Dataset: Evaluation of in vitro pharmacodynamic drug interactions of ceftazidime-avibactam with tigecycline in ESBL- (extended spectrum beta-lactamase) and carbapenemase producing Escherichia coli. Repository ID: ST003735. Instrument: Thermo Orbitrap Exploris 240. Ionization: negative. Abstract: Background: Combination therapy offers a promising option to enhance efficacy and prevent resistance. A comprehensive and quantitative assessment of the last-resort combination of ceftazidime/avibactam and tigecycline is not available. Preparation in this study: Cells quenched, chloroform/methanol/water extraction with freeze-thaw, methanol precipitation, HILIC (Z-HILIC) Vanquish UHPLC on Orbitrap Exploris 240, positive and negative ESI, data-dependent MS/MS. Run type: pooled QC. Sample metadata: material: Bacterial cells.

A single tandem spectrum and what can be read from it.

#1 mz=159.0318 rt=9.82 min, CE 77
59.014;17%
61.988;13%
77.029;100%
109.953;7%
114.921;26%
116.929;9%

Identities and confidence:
1 (159.0318): Not annotated.
